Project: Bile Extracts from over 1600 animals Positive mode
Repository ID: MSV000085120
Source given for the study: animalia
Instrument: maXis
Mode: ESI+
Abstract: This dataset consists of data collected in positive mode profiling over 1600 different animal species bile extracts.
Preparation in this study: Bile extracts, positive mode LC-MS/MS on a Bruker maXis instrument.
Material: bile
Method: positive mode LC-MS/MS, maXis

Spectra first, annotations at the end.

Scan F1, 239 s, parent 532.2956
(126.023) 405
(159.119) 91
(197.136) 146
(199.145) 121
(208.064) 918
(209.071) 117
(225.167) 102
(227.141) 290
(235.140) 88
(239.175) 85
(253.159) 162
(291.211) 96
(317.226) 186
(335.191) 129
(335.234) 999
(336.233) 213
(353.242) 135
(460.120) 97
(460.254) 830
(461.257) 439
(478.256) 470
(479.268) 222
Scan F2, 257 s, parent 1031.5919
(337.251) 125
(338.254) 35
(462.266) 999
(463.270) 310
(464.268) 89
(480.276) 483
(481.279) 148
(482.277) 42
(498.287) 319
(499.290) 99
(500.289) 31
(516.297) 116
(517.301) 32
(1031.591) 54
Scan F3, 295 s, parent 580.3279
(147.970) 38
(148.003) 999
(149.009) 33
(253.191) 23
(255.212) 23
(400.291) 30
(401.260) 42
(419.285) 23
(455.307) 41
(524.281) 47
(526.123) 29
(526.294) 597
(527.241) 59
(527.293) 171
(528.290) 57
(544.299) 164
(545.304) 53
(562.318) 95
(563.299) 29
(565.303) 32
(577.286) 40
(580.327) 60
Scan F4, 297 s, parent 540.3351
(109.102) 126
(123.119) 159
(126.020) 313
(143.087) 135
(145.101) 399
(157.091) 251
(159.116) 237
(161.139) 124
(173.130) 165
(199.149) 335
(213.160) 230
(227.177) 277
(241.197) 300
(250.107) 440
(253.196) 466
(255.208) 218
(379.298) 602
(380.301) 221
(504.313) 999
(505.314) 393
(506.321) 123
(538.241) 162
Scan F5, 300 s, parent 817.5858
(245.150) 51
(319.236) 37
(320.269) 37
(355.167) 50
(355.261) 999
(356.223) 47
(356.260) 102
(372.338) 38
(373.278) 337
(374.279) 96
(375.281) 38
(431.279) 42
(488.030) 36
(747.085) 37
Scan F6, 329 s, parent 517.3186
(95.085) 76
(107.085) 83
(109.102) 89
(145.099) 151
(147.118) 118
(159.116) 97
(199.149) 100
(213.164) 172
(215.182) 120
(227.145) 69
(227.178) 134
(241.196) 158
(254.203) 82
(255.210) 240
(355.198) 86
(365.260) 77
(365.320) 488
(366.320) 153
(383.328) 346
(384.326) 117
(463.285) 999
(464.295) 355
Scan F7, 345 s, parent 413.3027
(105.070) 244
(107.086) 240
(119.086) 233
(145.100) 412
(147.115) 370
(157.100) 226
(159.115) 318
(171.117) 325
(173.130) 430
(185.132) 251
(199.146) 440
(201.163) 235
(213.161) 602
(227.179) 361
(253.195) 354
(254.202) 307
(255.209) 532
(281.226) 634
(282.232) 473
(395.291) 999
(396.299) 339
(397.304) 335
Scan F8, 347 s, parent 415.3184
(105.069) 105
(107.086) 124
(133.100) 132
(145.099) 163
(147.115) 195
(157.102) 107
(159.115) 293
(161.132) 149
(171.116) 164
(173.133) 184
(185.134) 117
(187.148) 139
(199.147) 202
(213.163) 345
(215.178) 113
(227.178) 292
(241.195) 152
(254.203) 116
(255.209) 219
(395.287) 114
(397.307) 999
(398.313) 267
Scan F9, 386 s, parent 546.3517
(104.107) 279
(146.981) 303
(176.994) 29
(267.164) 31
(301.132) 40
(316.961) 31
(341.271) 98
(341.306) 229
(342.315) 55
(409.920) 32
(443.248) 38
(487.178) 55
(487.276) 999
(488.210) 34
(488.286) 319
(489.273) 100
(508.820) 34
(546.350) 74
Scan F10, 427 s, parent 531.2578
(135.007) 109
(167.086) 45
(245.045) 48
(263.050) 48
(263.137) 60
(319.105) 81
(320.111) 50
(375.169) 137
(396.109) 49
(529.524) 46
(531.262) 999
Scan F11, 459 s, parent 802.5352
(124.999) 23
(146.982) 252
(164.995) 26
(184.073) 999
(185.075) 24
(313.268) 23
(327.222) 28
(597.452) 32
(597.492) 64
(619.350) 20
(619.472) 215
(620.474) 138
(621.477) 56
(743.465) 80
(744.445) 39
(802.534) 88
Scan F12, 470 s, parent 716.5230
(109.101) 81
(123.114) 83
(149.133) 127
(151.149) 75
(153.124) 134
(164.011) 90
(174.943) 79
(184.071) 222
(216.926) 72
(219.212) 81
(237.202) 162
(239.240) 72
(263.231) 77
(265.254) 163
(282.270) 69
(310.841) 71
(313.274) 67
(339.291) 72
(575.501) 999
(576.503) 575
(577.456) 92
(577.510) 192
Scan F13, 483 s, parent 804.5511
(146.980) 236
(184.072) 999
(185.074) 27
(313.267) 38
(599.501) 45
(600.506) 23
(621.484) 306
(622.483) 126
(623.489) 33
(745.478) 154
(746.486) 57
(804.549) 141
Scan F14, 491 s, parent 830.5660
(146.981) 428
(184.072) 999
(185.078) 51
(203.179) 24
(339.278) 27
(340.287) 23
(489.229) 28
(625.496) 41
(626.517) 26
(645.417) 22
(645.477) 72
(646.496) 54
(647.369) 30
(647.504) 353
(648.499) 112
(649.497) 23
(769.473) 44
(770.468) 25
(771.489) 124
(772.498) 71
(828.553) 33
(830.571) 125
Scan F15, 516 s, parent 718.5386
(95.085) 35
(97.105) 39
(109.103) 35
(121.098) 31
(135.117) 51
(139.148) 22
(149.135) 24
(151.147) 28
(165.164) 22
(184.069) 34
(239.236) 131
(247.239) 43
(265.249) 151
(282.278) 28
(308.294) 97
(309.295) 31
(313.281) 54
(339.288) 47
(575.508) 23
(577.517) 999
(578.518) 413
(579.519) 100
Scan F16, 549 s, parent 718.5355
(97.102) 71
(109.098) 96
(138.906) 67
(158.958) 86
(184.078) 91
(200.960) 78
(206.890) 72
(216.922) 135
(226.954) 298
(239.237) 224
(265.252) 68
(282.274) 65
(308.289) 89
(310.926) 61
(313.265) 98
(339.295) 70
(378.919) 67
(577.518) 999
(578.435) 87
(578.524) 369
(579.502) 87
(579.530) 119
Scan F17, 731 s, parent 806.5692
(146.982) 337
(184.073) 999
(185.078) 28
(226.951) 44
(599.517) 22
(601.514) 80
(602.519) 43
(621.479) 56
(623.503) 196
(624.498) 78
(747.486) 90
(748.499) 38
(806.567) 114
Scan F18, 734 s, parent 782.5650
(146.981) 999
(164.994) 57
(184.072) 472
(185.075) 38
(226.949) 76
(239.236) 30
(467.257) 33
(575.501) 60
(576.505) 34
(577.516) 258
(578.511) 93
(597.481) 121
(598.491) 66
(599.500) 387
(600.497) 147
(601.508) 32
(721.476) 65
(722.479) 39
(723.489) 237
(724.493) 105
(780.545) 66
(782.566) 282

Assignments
F1 (532.2956): Likely formula C26H45NO8S ([M+H]+, ion C26H46NO8S+). Likely class: Steroids and steroid derivatives.
Peaks:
126.023 = C2H8NO3S+
159.119 = C9H19S+
197.136 = C12H21S+
208.064 = C7H14NO4S+
225.167 = C14H25S+
227.141 = C16H19O+
253.159 = C18H21O+
335.234 = C24H31O+ (loss of C2H15NO7S)
460.254 = C26H38NO4S+ (loss of H8O4)
461.257 = C23H41O7S+ (loss of C3H5NO)
479.268 = C23H43O8S+ (loss of C3H3N)
Chance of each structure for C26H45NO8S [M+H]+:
5% CC(CCC(=O)NCCS(=O)(=O)O)C1CCC2C3C(O)CC4C(O)C(O)CCC4(C)C3CC(O)C12C
4% CC(CCC(=O)NCCS(=O)(=O)O)C1CCC2C3C(O)C(O)C4CC(O)CCC4(C)C3CC(O)C12C (in silico)
4% CC(CCC(=O)NCCS(=O)(=O)O)C1CCC2(O)C3C(O)CC4CC(O)CC(O)C4(C)C3CCC12C
87% not listed
F2 (1031.5919): The ion is C52H91N2O14S2+. Likely class: Steroids and steroid derivatives.
F3 (580.3279): Likely formula C29H51NO7S ([M+Na]+, ion C29H51NNaO7S+). Likely class: Steroids and steroid derivatives.
Peaks:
562.318 = C29H49NNaO6S+ (loss of H2O)
580.327 = C29H51NNaO7S+ precursor
Chance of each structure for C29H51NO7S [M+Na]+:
30% CC(CCCC(C)C1CCC2C3C(O)CC4CC(O)CCC4(C)C3CC(O)C12C)C(=O)NCCS(=O)(=O)O
70% not listed
F4 (540.3351): The ion is C29H50NO6S+. Likely class: Steroids and steroid derivatives.
Peaks:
109.102 = C8H13+
126.020 = C5H4NO3+
143.087 = C8H15S+
145.101 = C11H13+
159.116 = C12H15+
199.149 = C15H19+
227.177 = C17H23+
250.107 = C13H16NO4+
379.298 = C27H39O+ (loss of C2H11NO5S)
504.313 = C29H46NO4S+ (loss of 2 H2O)
Chance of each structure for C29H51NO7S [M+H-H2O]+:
26% CC(CCCC(C)C1CCC2C3C(O)CC4CC(O)CCC4(C)C3CC(O)C12C)C(=O)NCCS(=O)(=O)O
74% not listed
F5 (817.5858): The ion is C48H81O10+. Likely class: Steroids and steroid derivatives.
Peaks:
355.167 = C25H23O2+
355.261 = C24H35O2+
431.279 = C26H39O5+
Chance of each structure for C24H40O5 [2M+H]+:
30% cholic acid, CC(CCC(=O)O)C1CCC2C3C(O)CC4CC(O)CCC4(C)C3CC(O)C12C
70% not listed
F6 (517.3186): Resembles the [M+H]+ spectrum of 5beta-Cholestane-3alpha,7alpha,12alpha,26-tetrol (CC(CO)CCCC(C)C1CCC2C3C(O)CC4CC(O)CCC4(C)C3CC(O)C12C, m/z 437.3625); the precursor differs by +O3S. Likely C27H48O7S, observed as [M+H]+. The link is tentative.
Peaks:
95.085 = C7H11+
107.085 = C8H11+
109.102 = C8H13+
147.118 = C11H15+
159.116 = C12H15+
199.149 = C15H19+
213.164 = C16H21+
215.182 = C13H27S+
227.178 = C17H23+
241.196 = C18H25+
255.210 = C19H27+
365.320 = C24H45S+ (loss of C3H4O7)
463.285 = C27H43O4S+ (loss of 3 H2O)
F7 (413.3027): Level 3: related to the [M+H-2H2O]+ ion of Anhydroscymnol, CC(CCC1OCC1CO)C1CCC2C3C(O)CC4CC(O)CCC4(C)C3CC(O)C12C, with -H2 (-2.0157 Da). That gives C27H41O3+. The formula is firmer than the structure.
Peaks:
105.070 = C8H9+
107.086 = C8H11+
119.086 = C9H11+
145.100 = C11H13+
157.100 = C12H13+
159.115 = C12H15+
171.117 = C13H15+
185.132 = C14H17+
199.146 = C15H19+
201.163 = C15H21+
213.161 = C16H21+
227.179 = C17H23+ (loss of C10H18O3)
253.195 = C19H25+ (loss of C8H16O3)
255.209 = C19H27+ (loss of C8H14O3)
281.226 = C21H29+ (loss of C6H12O3)
395.291 = C27H39O2+ (loss of H2O)
F8 (415.3184): Level 2: trihydroxycholestanoic acid | C27H46O5 | [M+H-2H2O]+ | CC(CCCC(C)C1CCC2C3C(O)CC4CC(O)CCC4(C)C3CC(O)C12C)C(=O)O. Belongs to Lipids and lipid-like molecules > Steroids and steroid derivatives.
Peaks:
105.069 = C8H9+
107.086 = C8H11+
133.100 = C10H13+
157.102 = C12H13+
159.115 = C12H15+
161.132 = C12H17+
171.116 = C13H15+
173.133 = C13H17+
185.134 = C14H17+
187.148 = C14H19+
199.147 = C15H19+
213.163 = C16H21+
215.178 = C16H23+
227.178 = C17H23+ (loss of C10H20O3)
241.195 = C18H25+ (loss of C9H18O3)
255.209 = C19H27+ (loss of C8H16O3)
397.307 = C27H41O2+ (loss of H2O)
F9 (546.3517): Tentative: LPC 18:0 (C26H54NO7P, [M+Na]+). (lysophosphatidylcholine).
Peaks:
104.107 = C5H14NO+
146.981 = C2H5NaO4P+
341.306 = C21H41O3+
487.276 = C23H45NaO7P+ (loss of C3H9N)
546.350 = C26H54NNaO7P+ precursor
F10 (531.2578): Formula only (level 4): C33H33F3N2O, [M+H]+.
Peaks:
135.007 = C5H2F3O+
531.262 = C33H34F3N2O+ precursor
F11 (802.5352): The ion is C44H78NNaO8P+. Likely class: Glycerophospholipids.
Peaks:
146.982 = C2H5NaO4P+
743.465 = C41H69NaO8P+ (loss of C3H9N)
802.534 = C44H78NNaO8P+ precursor
F12 (716.5230): The ion is C39H75NO8P+. Likely class: Glycerophospholipids.
Peaks:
109.101 = C8H13+
149.133 = C11H17+
151.149 = C11H19+
164.011 = C4H7NO4P+
174.943 = C4O6P+
184.071 = C5H15NO4P+
219.212 = C16H27+
265.254 = C18H33O+
313.274 = C19H37O3+
339.291 = C21H39O3+
575.501 = C37H67O4+ (loss of C2H8NO4P)
577.456 = C32H66O6P+ (loss of C7H9NO2)
F13 (804.5511): Lipid PC 38:7 (C46H78NO8P, [M+H]+); chains and positions are not fixed.
Peaks:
184.072 = C5H15NO4P+
599.501 = C39H67O4+
745.478 = C43H70O8P+ (loss of C3H9N)
804.549 = C46H79NO8P+ precursor
F14 (830.5660): The ion is C46H82NNaO8P+. Likely class: Glycerophospholipids.
Peaks:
146.981 = C2H5NaO4P+
771.489 = C43H73NaO8P+ (loss of C3H9N)
830.571 = C46H82NNaO8P+ precursor
F15 (718.5386): Fragments are those of a phosphatidylethanolamine. Mass fits PE 34:1, C39H76NO8P, as [M+H]+.
Peaks:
135.117 = C10H15+
239.236 = C16H31O+
308.294 = C20H38NO+
339.288 = C21H39O3+
577.517 = C37H69O4+ (loss of C2H8NO4P)
F16 (718.5355): The ion is C39H77NO8P+. Likely class: Glycerophospholipids.
Peaks:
97.102 = C7H13+
239.237 = C16H31O+
265.252 = C18H33O+
577.518 = C37H69O4+ (loss of C2H8NO4P)
579.502 = C36H67O5+ (loss of C3H10NO3P)
F17 (806.5692): Likely formula C46H80NO8P ([M+H]+, ion C46H81NO8P+). Likely class: Glycerophospholipids.
Peaks:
184.073 = C5H15NO4P+
621.479 = C34H70O7P+ (loss of C12H11NO)
806.567 = C46H81NO8P+ precursor
F18 (782.5650): Lipid PC 34:1 (C42H82NO8P, [M+Na]+); chains and positions are not fixed.
Peaks:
146.981 = C2H5NaO4P+
600.497 = C36H67NNaO4+ (loss of C6H15O4P)
723.489 = C39H73NaO8P+ (loss of C3H9N)
782.566 = C42H82NNaO8P+ precursor
